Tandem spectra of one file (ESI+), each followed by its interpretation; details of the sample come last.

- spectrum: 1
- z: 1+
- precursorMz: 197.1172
'53.0033': 9 "C3HO+"
'53.0396': 20 "C4H5+"
'55.0189': 7 "C3H3O+"
'55.0553': 22 "C4H7+"
'65.0396': 17 "C5H5+"
'67.0552': 42 "C5H7+"
'69.0708': 7 "C5H9+"
'79.0550': 41 "C6H7+"
'81.0707': 27 "C6H9+"
'91.0549': 100 "C7H7+"
'92.0580': 8
'93.0704': 21 "C7H9+"
'95.0498': 30 "C6H7O+"
'95.0863': 8 "C7H11+"
'103.0547': 9 "C8H7+ loss of C3H10O3"
'105.0704': 82 "C8H9+ loss of C3H8O3"
'106.0736': 10
'107.0860': 20 "C8H11+ loss of C3H6O3"
'109.0652': 8 "C7H9O+ loss of C4H8O2"
'115.0544': 9 "C9H7+ loss of C2H10O3"
'117.0703': 9 "C9H9+ loss of C2H8O3"
'133.1012': 16 "C10H13+ loss of CH2O2 + H2O"
Call: C11H17O3+; most likely C11H16O3 as [M+H]+. No structure assigned. Confidence 0.96. Eluted at 318 s.
Ranked candidates for C11H16O3 [M+H]+: Loliolide, CC1(C)CC(O)CC2(C)OC(=O)C=C12 (0.15); none of these (0.85)

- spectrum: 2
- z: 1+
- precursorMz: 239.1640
'53.0396': 30 "C4H5+"
'55.0553': 28 "C4H7+"
'55.9354': 23
'56.9432': 17
'59.0502': 40 "C3H7O+"
'67.0551': 38 "C5H7+"
'71.0500': 25 "C4H7O+"
'72.9380': 42
'79.0550': 34 "C6H7+"
'81.0707': 32 "C6H9+"
'90.9483': 56
'91.0549': 39 "C7H7+"
'93.0705': 27 "C7H9+"
'95.0498': 21 "C6H7O+"
'95.0861': 19 "C7H11+"
'97.0655': 18 "C6H9O+"
'105.0339': 100 "C7H5O+"
'105.0703': 44 "C8H9+"
'107.0859': 23 "C8H11+"
'119.0858': 34 "C9H11+"
'123.0806': 32 "C8H11O+"
'133.1012': 21 "C10H13+"
Call: C14H23O3+; most likely C14H22O3 as [M+H]+. No structure assigned. Confidence 0.96. Eluted at 322 s.

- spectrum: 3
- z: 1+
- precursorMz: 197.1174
'53.0032': 8 "C3HO+"
'53.0396': 20 "C4H5+"
'55.0553': 26 "C4H7+"
'65.0395': 16 "C5H5+"
'67.0552': 39 "C5H7+"
'69.0708': 9 "C5H9+"
'71.0500': 9 "C4H7O+"
'72.9378': 8
'79.0550': 41 "C6H7+"
'81.0707': 28 "C6H9+"
'91.0549': 100 "C7H7+"
'93.0705': 18 "C7H9+"
'95.0498': 25 "C6H7O+"
'95.0861': 7 "C7H11+"
'103.0547': 8 "C8H7+ loss of C3H10O3"
'105.0704': 90 "C8H9+ loss of C3H8O3"
'106.0737': 8
'107.0860': 20 "C8H11+ loss of C3H6O3"
'109.0651': 9 "C7H9O+ loss of C4H8O2"
'115.0543': 10 "C9H7+ loss of C2H10O3"
'117.0701': 9 "C9H9+ loss of C2H8O3"
'133.1011': 20 "C10H13+ loss of CH2O2 + H2O"
Call: C11H17O3+; most likely C11H16O3 as [M+H]+. No structure assigned. Confidence 0.96. Eluted at 328 s.
Ranked candidates for C11H16O3 [M+H]+: Loliolide, CC1(C)CC(O)CC2(C)OC(=O)C=C12 (0.15); none of these (0.85)

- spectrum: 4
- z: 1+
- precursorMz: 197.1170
'53.0033': 12 "C3HO+"
'53.0397': 24 "C4H5+"
'55.0189': 9 "C3H3O+"
'55.0553': 44 "C4H7+"
'65.0396': 18 "C5H5+"
'67.0552': 51 "C5H7+"
'70.0296': 13
'79.0550': 54 "C6H7+"
'81.0707': 30 "C6H9+"
'83.0864': 10 "C6H11+"
'91.0549': 100 "C7H7+"
'93.0705': 25 "C7H9+"
'95.0497': 26 "C6H7O+"
'95.0862': 12 "C7H11+"
'98.0242': 13
'103.0547': 12 "C8H7+ loss of C3H10O3"
'105.0703': 91 "C8H9+ loss of C3H8O3"
'106.0731': 11
'107.0860': 27 "C8H11+ loss of C3H6O3"
'109.0653': 10 "C7H9O+ loss of C4H8O2"
'115.0545': 10 "C9H7+ loss of C2H10O3"
'133.1012': 19 "C10H13+ loss of CH2O2 + H2O"
Call: C11H17O3+; most likely C11H16O3 as [M+H]+. No structure assigned. Confidence 0.96. Eluted at 351 s.
Ranked candidates for C11H16O3 [M+H]+: Loliolide, CC1(C)CC(O)CC2(C)OC(=O)C=C12 (0.15); none of these (0.85)

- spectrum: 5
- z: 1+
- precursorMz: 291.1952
'55.0553': 54 "C4H7+"
'55.9354': 64
'67.0552': 87 "C5H7+"
'69.0709': 67 "C5H9+"
'71.0501': 58 "C4H7O+"
'72.9380': 63
'79.0551': 75 "C6H7+"
'81.0707': 100 "C6H9+"
'90.9483': 83
'91.0549': 69 "C7H7+"
'93.0705': 81 "C7H9+"
'95.0497': 53 "C6H7O+"
'95.0861': 73 "C7H11+"
'105.0703': 77 "C8H9+"
'107.0860': 84 "C8H11+"
'109.0651': 86 "C7H9O+"
'109.1015': 53 "C8H13+"
'119.0857': 92 "C9H11+"
'121.0651': 84 "C8H9O+"
'121.1013': 65 "C9H13+"
'131.0859': 58 "C10H11+"
'135.0804': 82 "C9H11O+"
Call: C18H27O3+; most likely C18H26O3 as [M+H]+. No structure assigned. Confidence 0.91. Eluted at 355 s.
Ranked candidates for C18H26O3 [M+H]+: 15,16-bisnor-13-oxo-8(17),11Elabdadien-19-oic acid, C=C1CCC2C(C)(C(=O)O)CCCC2(C)C1C=CC(C)=O (0.07); oxabolone, CC12CCC3C4CCC(=O)C(O)=C4CCC3C1CCC2O (0.03); none of these (0.90)

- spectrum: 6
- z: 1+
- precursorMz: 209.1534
'53.0396': 9 "C4H5+"
'55.0553': 10 "C4H7+"
'57.0709': 6 "C4H9+"
'65.0396': 7 "C5H5+"
'67.0552': 26 "C5H7+"
'78.9978': 11
'79.0550': 36 "C6H7+"
'81.0706': 29 "C6H9+"
'91.0549': 47 "C7H7+"
'93.0705': 10 "C7H9+"
'95.0497': 11 "C6H7O+"
'95.0861': 6 "C7H11+"
'97.0081': 33
'105.0703': 20 "C8H9+"
'107.0495': 10 "C7H7O+"
'107.0859': 8 "C8H11+"
'109.0652': 100 "C7H9O+"
'109.1014': 6 "C8H13+"
'110.0685': 9
'115.0545': 6
'123.0805': 6 "C8H11O+ loss of C5H10O"
'135.0803': 10 "C9H11O+ loss of C4H10O"
Call: C13H21O2+; most likely C13H20O2 as [M+H]+. No structure assigned. Confidence 0.90. Eluted at 358 s.

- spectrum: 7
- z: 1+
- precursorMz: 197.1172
'53.0396': 23 "C4H5+"
'55.0189': 10 "C3H3O+"
'55.0553': 16 "C4H7+"
'65.0395': 13 "C5H5+"
'67.0552': 37 "C5H7+"
'69.0708': 8 "C5H9+"
'79.0550': 52 "C6H7+"
'81.0707': 28 "C6H9+"
'91.0549': 75 "C7H7+"
'93.0705': 24 "C7H9+"
'95.0497': 19 "C6H7O+"
'95.0861': 13 "C7H11+"
'103.0547': 17 "C8H7+ loss of C3H10O3"
'105.0703': 100 "C8H9+ loss of C3H8O3"
'106.0728': 8
'107.0860': 28 "C8H11+ loss of C3H6O3"
'117.0703': 7 "C9H9+ loss of C2H8O3"
'119.0860': 8 "C9H11+ loss of C2H6O3"
'121.0652': 7 "C8H9O+ loss of C3H8O2"
'121.1014': 18 "C9H13+ loss of C2H4O3"
'123.0806': 6 "C8H11O+ loss of C3H6O2"
'133.1012': 9 "C10H13+ loss of CH2O2 + H2O"
Call: C11H17O3+; most likely C11H16O3 as [M+H]+. No structure assigned. Confidence 0.96. Eluted at 361 s.
Ranked candidates for C11H16O3 [M+H]+: Loliolide, CC1(C)CC(O)CC2(C)OC(=O)C=C12 (0.15); none of these (0.85)

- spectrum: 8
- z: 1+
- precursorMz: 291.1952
'55.0553': 39 "C4H7+"
'67.0552': 65 "C5H7+"
'69.0709': 46 "C5H9+"
'71.0500': 45 "C4H7O+"
'79.0550': 50 "C6H7+"
'81.0707': 55 "C6H9+"
'85.0655': 39 "C5H9O+"
'91.0549': 70 "C7H7+"
'93.0705': 64 "C7H9+"
'95.0862': 60 "C7H11+"
'105.0704': 100 "C8H9+"
'107.0860': 51 "C8H11+"
'109.0652': 47 "C7H9O+"
'119.0857': 85 "C9H11+"
'121.0651': 44 "C8H9O+"
'121.1014': 45 "C9H13+"
'131.0855': 74 "C10H11+"
'133.1012': 55 "C10H13+"
'135.0804': 57 "C9H11O+"
'143.0856': 44 "C11H11+"
'145.1011': 59
'161.0959': 43
Call: Composition C18H27O3+; not identified further. Confidence 1.00. Eluted at 374 s.

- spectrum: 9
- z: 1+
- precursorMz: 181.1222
'53.0032': 13 "C3HO+"
'53.0397': 37 "C4H5+"
'55.0189': 9 "C3H3O+"
'55.0553': 31 "C4H7+"
'59.0502': 11 "C3H7O+"
'60.9875': 13
'67.0552': 31 "C5H7+"
'69.0708': 15 "C5H9+"
'78.9979': 29
'79.0550': 69 "C6H7+"
'81.0706': 21 "C6H9+"
'91.0549': 100 "C7H7+ loss of C4H10O2"
'93.0705': 57 "C7H9+ loss of C4H8O2"
'95.0497': 17 "C6H7O+ loss of C5H10O"
'95.0863': 14 "C7H11+ loss of C4H6O2"
'97.0081': 44
'103.0546': 9 "C8H7+ loss of C3H10O2"
'105.0703': 50 "C8H9+ loss of C3H8O2"
'107.0860': 41 "C8H11+ loss of C3H6O2"
'119.0858': 12 "C9H11+ loss of C2H6O2"
'121.0648': 9 "C8H9O+ loss of C3H8O"
'121.1015': 9 "C9H13+ loss of C2H4O2"
Call: C11H17O2+; most likely C11H16O2 as [M+H]+. No structure assigned. Confidence 0.98. Eluted at 376 s.
Ranked candidates for C11H16O2 [M+H]+: Dihydroactinidiolide, CC1(C)CCCC2(C)OC(=O)C=C12 (0.13); 5-methyl-6-[(1E,3E)-penta-1,3-dienyl]oxan-2-one, CC=CC=CC1OC(=O)CCC1C (0.06); C=C(C)C1CC(=O)C2(C)OC2(C)C1 (0.05); 6,6,8-trimethyl-2-oxabicyclo[3.3.1]non-7-en-3-one, CC1=CC(C)(C)C2CC(=O)OC1C2 (0.03); none of these (0.73)

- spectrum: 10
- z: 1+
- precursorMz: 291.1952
'55.0553': 37 "C4H7+"
'67.0551': 65 "C5H7+"
'69.0708': 39 "C5H9+"
'71.0499': 36 "C4H7O+"
'79.0550': 47 "C6H7+"
'81.0706': 56 "C6H9+"
'85.0656': 42 "C5H9O+"
'91.0548': 72 "C7H7+"
'93.0706': 62 "C7H9+"
'95.0861': 57 "C7H11+"
'105.0703': 100 "C8H9+"
'107.0860': 58 "C8H11+"
'119.0857': 87 "C9H11+"
'121.1013': 38 "C9H13+"
'131.0855': 80 "C10H11+"
'133.1012': 70 "C10H13+"
'135.0805': 36 "C9H11O+"
'143.0854': 53 "C11H11+"
'145.1012': 73 "C11H13+"
'157.1012': 39 "C12H13+"
'159.1165': 34
'161.0959': 54
Call: Composition C18H27O3+; not identified further. Confidence 1.00. Eluted at 384 s.

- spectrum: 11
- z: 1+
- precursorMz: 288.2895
'55.0552': 11 "C4H7+"
'57.0709': 100 "C4H9+"
'67.0550': 13 "C5H7+"
'70.0660': 91
'71.0864': 40 "C5H11+"
'79.0551': 15 "C6H7+"
'81.0707': 11 "C6H9+"
'84.9604': 27
'88.0764': 93
'91.0549': 14
'93.0705': 17 "C7H9+"
'95.0499': 14
'95.0862': 11 "C7H11+"
'105.0701': 19
'106.0867': 48
'109.0650': 10
'118.9633': 32
'119.0854': 15
'131.0856': 10
'158.9940': 20
'200.0943': 11
'241.0966': 14
Call: Composition C17H38NO2+; not identified further. Confidence 1.00. Eluted at 384 s.

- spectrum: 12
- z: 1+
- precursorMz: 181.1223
'53.0033': 13 "C3HO+"
'53.0396': 35 "C4H5+"
'55.0552': 27 "C4H7+"
'59.0502': 13 "C3H7O+"
'60.9875': 12
'65.0395': 9 "C5H5+"
'67.0552': 30 "C5H7+"
'69.0708': 15 "C5H9+"
'78.9978': 25
'79.0550': 66 "C6H7+"
'81.0706': 23 "C6H9+"
'91.0549': 100 "C7H7+ loss of C4H10O2"
'93.0705': 55 "C7H9+ loss of C4H8O2"
'95.0497': 13 "C6H7O+ loss of C5H10O"
'95.0860': 14 "C7H11+ loss of C4H6O2"
'97.0082': 40
'103.0549': 11 "C8H7+ loss of C3H10O2"
'105.0703': 51 "C8H9+ loss of C3H8O2"
'107.0860': 33 "C8H11+ loss of C3H6O2"
'119.0855': 11 "C9H11+ loss of C2H6O2"
'121.0653': 9 "C8H9O+ loss of C3H8O"
'121.1017': 10 "C9H13+ loss of C2H4O2"
Call: C11H17O2+; most likely C11H16O2 as [M+H]+. No structure assigned. Confidence 0.97. Eluted at 386 s.
Ranked candidates for C11H16O2 [M+H]+: Dihydroactinidiolide, CC1(C)CCCC2(C)OC(=O)C=C12 (0.13); 5-methyl-6-[(1E,3E)-penta-1,3-dienyl]oxan-2-one, CC=CC=CC1OC(=O)CCC1C (0.06); C=C(C)C1CC(=O)C2(C)OC2(C)C1 (0.05); 6,6,8-trimethyl-2-oxabicyclo[3.3.1]non-7-en-3-one, CC1=CC(C)(C)C2CC(=O)OC1C2 (0.03); none of these (0.73)

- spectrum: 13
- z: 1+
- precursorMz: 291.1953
'55.0553': 51 "C4H7+"
'57.0345': 52 "C3H5O+"
'67.0552': 66 "C5H7+"
'69.0708': 59 "C5H9+"
'79.0552': 61 "C6H7+"
'81.0707': 59 "C6H9+"
'85.0655': 46 "C5H9O+"
'91.0548': 67 "C7H7+"
'93.0704': 73 "C7H9+"
'95.0861': 56 "C7H11+"
'105.0703': 100 "C8H9+"
'107.0858': 65 "C8H11+"
'117.0703': 43 "C9H9+"
'119.0859': 79 "C9H11+"
'131.0857': 61 "C10H11+"
'133.1012': 61 "C10H13+"
'135.0804': 49 "C9H11O+"
'143.0855': 45 "C11H11+"
'145.1014': 71 "C11H13+"
'157.1011': 41
'159.1166': 41
'161.0958': 50
Call: Composition C18H27O3+; not identified further. Confidence 1.00. Eluted at 393 s.

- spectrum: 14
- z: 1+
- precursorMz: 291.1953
'55.0553': 45 "C4H7+"
'67.0552': 59 "C5H7+"
'69.0709': 37 "C5H9+"
'71.0501': 36 "C4H7O+"
'79.0550': 52 "C6H7+"
'81.0706': 56 "C6H9+"
'91.0549': 74 "C7H7+"
'93.0706': 71 "C7H9+"
'95.0862': 57 "C7H11+"
'105.0704': 100 "C8H9+"
'107.0860': 54 "C8H11+"
'109.0653': 52 "C7H9O+"
'109.1015': 42 "C8H13+"
'111.0809': 55 "C7H11O+"
'119.0858': 75 "C9H11+"
'123.0807': 94 "C8H11O+"
'131.0854': 52 "C10H11+"
'133.1014': 50 "C10H13+"
'143.0854': 36
'145.1011': 51 "C11H13+"
'151.0752': 86
'156.0938': 45 "C12H12+•"
Call: Composition C18H27O3+; not identified further. Confidence 1.00. Eluted at 413 s.

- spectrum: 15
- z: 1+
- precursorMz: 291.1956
'55.0553': 39 "C4H7+"
'67.0552': 57 "C5H7+"
'71.0501': 41 "C4H7O+"
'79.0551': 47 "C6H7+"
'81.0706': 38 "C6H9+"
'91.0549': 84 "C7H7+"
'93.0705': 64 "C7H9+"
'95.0862': 37 "C7H11+"
'105.0704': 100 "C8H9+"
'107.0860': 64 "C8H11+"
'109.0652': 67 "C7H9O+"
'109.1016': 43 "C8H13+"
'111.0808': 55 "C7H11O+"
'119.0857': 84 "C9H11+"
'131.0857': 52 "C10H11+"
'133.1012': 53 "C10H13+"
'142.0776': 38 "C11H10+•"
'143.0855': 40 "C11H11+"
'145.1013': 46 "C11H13+"
'147.1168': 43 "C11H15+"
'156.0934': 57
'157.1017': 41 "C12H13+"
Call: Level 3: related to the [M+H]+ ion of 4-Androsten-11beta-ol-3,17-dione, CC12CC(O)C3C(CCC4=CC(=O)CCC43C)C1CCC2=O, with -C (-12.0000 Da). 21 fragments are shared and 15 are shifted. So [M+H]+ of C18H26O3. The link is tentative. Eluted at 423 s.

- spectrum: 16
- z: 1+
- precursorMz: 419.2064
'57.0346': 12 "C3H5O+"
'61.0294': 3
'107.0496': 9 "C7H7O+"
'117.0550': 64 "C5H9O3+"
'135.0805': 100 "C9H11O+"
'136.0838': 10
'149.0233': 3
'173.0962': 11 "C12H13O+"
'209.1171': 12
Call: C23H31O7+; most likely C23H30O7 as [M+H]+. No structure assigned. Confidence 0.97. Eluted at 424 s.
Ranked candidates for C23H30O7 [M+H]+: CC(=O)OCC(O)COc1ccc(C(C)(C)c2ccc(OCC(O)CO)cc2)cc1 (in silico) (0.14); CC(=O)OC(CO)COc1ccc(C(C)(C)c2ccc(OCC(O)CO)cc2)cc1 (in silico) (0.05); none of these (0.81)

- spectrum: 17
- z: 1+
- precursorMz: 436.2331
'57.0346': 11 "C3H5O+"
'107.0498': 4 "C7H7O+"
'117.0550': 95 "C5H9O3+"
'118.0582': 5
'135.0805': 100 "C9H11O+"
'136.0838': 10
'173.0962': 15 "C12H13O+"
'191.1066': 3
'209.1172': 36
'210.1205': 5
Call: C23H34NO7+; most likely C23H30O7 as [M+NH4]+. No structure assigned. Confidence 0.97. Eluted at 428 s.
Ranked candidates for C23H30O7 [M+NH4]+: CC(=O)OCC(O)COc1ccc(C(C)(C)c2ccc(OCC(O)CO)cc2)cc1 (in silico) (0.20); CC(=O)OC(CO)COc1ccc(C(C)(C)c2ccc(OCC(O)CO)cc2)cc1 (in silico) (0.04); none of these (0.76)

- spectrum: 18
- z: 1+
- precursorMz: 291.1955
'55.0553': 38 "C4H7+"
'67.0551': 48 "C5H7+"
'71.0501': 40 "C4H7O+"
'79.0549': 48 "C6H7+"
'81.0706': 34 "C6H9+"
'91.0549': 87 "C7H7+"
'93.0705': 75 "C7H9+"
'95.0863': 40 "C7H11+"
'105.0704': 100 "C8H9+"
'107.0858': 58 "C8H11+"
'109.0652': 63 "C7H9O+"
'111.0808': 54 "C7H11O+"
'119.0858': 82 "C9H11+"
'121.1017': 32 "C9H13+"
'131.0854': 47 "C10H11+"
'133.1011': 77 "C10H13+"
'142.0779': 30 "C11H10+•"
'143.0857': 47 "C11H11+"
'145.1013': 49 "C11H13+"
'147.1168': 30 "C11H15+"
'156.0936': 50
'157.1012': 48 "C12H13+"
Call: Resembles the [M+H]+ spectrum of 4-Androsten-11beta-ol-3,17-dione (CC12CC(O)C3C(CCC4=CC(=O)CCC43C)C1CCC2=O, m/z 303.1955); the precursor differs by -C. 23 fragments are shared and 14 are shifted. That gives C18H26O3 ([M+H]+). Treat the relationship as a lead only. Eluted at 432 s.

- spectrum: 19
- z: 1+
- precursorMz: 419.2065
'57.0346': 12 "C3H5O+"
'107.0496': 9 "C7H7O+"
'117.0549': 64 "C5H9O3+"
'135.0805': 100 "C9H11O+"
'136.0838': 9
'173.0962': 10 "C12H13O+"
'191.1064': 3
'209.1171': 11
Call: C23H31O7+; most likely C23H30O7 as [M+H]+. No structure assigned. Confidence 0.97. Eluted at 433 s.
Ranked candidates for C23H30O7 [M+H]+: CC(=O)OCC(O)COc1ccc(C(C)(C)c2ccc(OCC(O)CO)cc2)cc1 (in silico) (0.14); CC(=O)OC(CO)COc1ccc(C(C)(C)c2ccc(OCC(O)CO)cc2)cc1 (in silico) (0.05); none of these (0.81)

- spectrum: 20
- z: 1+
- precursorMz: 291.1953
'55.0552': 45 "C4H7+"
'67.0552': 49 "C5H7+"
'71.0501': 45 "C4H7O+"
'79.0550': 41 "C6H7+"
'81.0707': 50 "C6H9+"
'91.0549': 72 "C7H7+"
'93.0705': 67 "C7H9+"
'95.0862': 72 "C7H11+"
'105.0704': 100 "C8H9+"
'107.0859': 45 "C8H11+"
'109.0653': 59 "C7H9O+"
'111.0810': 51 "C7H11O+"
'119.0858': 79 "C9H11+"
'123.0808': 49 "C8H11O+"
'131.0858': 48 "C10H11+"
'133.1012': 48 "C10H13+"
'143.0854': 38
'145.1011': 39 "C11H13+"
'147.1166': 31
'151.0755': 31 "C9H11O2+"
'156.0934': 36 "C12H12+•"
'157.1015': 35 "C12H13+"
Call: Composition C18H27O3+; not identified further. Confidence 1.00. Eluted at 442 s.

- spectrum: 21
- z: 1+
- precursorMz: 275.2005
'55.0553': 39 "C4H7+"
'67.0552': 61 "C5H7+"
'69.0708': 42 "C5H9+"
'79.0550': 42 "C6H7+"
'81.0707': 50 "C6H9+"
'91.0549': 76 "C7H7+"
'93.0706': 54 "C7H9+"
'95.0499': 30 "C6H7O+"
'95.0862': 50 "C7H11+"
'105.0704': 100 "C8H9+"
'107.0858': 45 "C8H11+"
'109.1015': 24 "C8H13+"
'117.0704': 24 "C9H9+"
'119.0859': 84 "C9H11+"
'121.1015': 27 "C9H13+"
'131.0857': 44 "C10H11+"
'133.1014': 49 "C10H13+"
'143.0856': 32 "C11H11+"
'145.1012': 36 "C11H13+"
'157.1011': 27
'159.1164': 27
'172.9894': 24
Call: Composition C18H27O2+; not identified further. Confidence 1.00. Eluted at 447 s.

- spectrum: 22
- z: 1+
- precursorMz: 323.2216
'55.0553': 52 "C4H7+"
'57.0346': 20 "C3H5O+"
'67.0552': 62 "C5H7+"
'69.0708': 45 "C5H9+"
'79.0550': 52 "C6H7+"
'81.0707': 100 "C6H9+"
'83.0863': 25 "C6H11+"
'91.0550': 46 "C7H7+"
'93.0706': 63 "C7H9+"
'95.0498': 25 "C6H7O+"
'95.0861': 58 "C7H11+"
'97.1018': 19 "C7H13+"
'105.0704': 46 "C8H9+"
'107.0860': 47 "C8H11+"
'109.0651': 25 "C7H9O+"
'109.1016': 28 "C8H13+"
'111.0444': 42 "C6H7O2+"
'117.0704': 22 "C9H9+"
'119.0858': 34 "C9H11+"
'121.1015': 21 "C9H13+"
'131.0858': 26 "C10H11+"
'133.1012': 22 "C10H13+"
Call: Composition C19H31O4+; not identified further. Confidence 1.00. Eluted at 448 s.

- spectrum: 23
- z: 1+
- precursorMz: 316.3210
'55.0553': 14 "C4H7+"
'57.0710': 100 "C4H9+"
'67.0551': 19 "C5H7+"
'69.0707': 20 "C5H9+"
'70.0661': 68
'71.0864': 34 "C5H11+"
'79.0550': 15 "C6H7+"
'81.0706': 24 "C6H9+"
'85.1019': 20 "C6H13+"
'88.0764': 99
'91.0550': 9
'93.0708': 12 "C7H9+"
'95.0499': 10
'95.0862': 17 "C7H11+"
'105.0705': 15
'106.0867': 64
'109.0652': 9
'109.1017': 18 "C8H13+"
'119.0857': 17
'121.1017': 13 "C9H13+"
'145.1017': 9
'157.1013': 8
Call: Composition C19H42NO2+; not identified further. Confidence 1.00. Eluted at 448 s.

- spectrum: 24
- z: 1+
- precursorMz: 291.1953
'55.0553': 40 "C4H7+"
'67.0552': 43 "C5H7+"
'71.0500': 37 "C4H7O+"
'79.0550': 46 "C6H7+"
'81.0707': 43 "C6H9+"
'91.0549': 81 "C7H7+"
'93.0706': 69 "C7H9+"
'95.0862': 31 "C7H11+"
'105.0704': 100 "C8H9+"
'107.0859': 54 "C8H11+"
'109.0653': 68 "C7H9O+"
'111.0810': 42 "C7H11O+"
'117.0703': 28 "C9H9+"
'119.0859': 98 "C9H11+"
'131.0856': 51 "C10H11+"
'133.1013': 62 "C10H13+"
'142.0778': 30 "C11H10+•"
'143.0856': 43 "C11H11+"
'145.1012': 38 "C11H13+"
'147.1168': 42 "C11H15+"
'156.0934': 57 "C12H12+•"
'157.1010': 48
Call: Composition C18H27O3+; not identified further. Confidence 1.00. Eluted at 452 s.

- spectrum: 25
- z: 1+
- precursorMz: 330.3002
'55.0552': 4
'57.0709': 23 "C4H9+"
'58.0662': 5
'67.0552': 7 "C5H7+"
'69.0708': 3
'70.0660': 19
'71.0865': 12 "C5H11+"
'79.0550': 4
'81.0707': 24 "C6H9+"
'84.0816': 12
'85.0655': 3
'85.1019': 5 "C6H13+"
'87.0448': 100 "C4H7O2+"
'88.0483': 4
'88.0764': 41
'93.0705': 4 "C7H9+"
'95.0862': 5 "C7H11+"
'98.9847': 7
'102.0918': 22
'123.1171': 10 "C9H15+"
'145.0495': 10
'202.1076': 6
Call: Composition C19H40NO3+; not identified further. Confidence 0.99. Eluted at 457 s.

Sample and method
Sample origin: Desmonostoc muscorum
Mass spectrometer: Q Exactive Focus
Preparation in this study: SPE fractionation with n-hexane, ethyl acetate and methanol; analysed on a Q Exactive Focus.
Material: cyanobacterial biomass extract
Strain: LEGE 12446
Method: Q Exactive Focus
Title: Desmonostoc muscorum LEGE 12446
Keywords: Cyanobacteria, Natural Products
Accession: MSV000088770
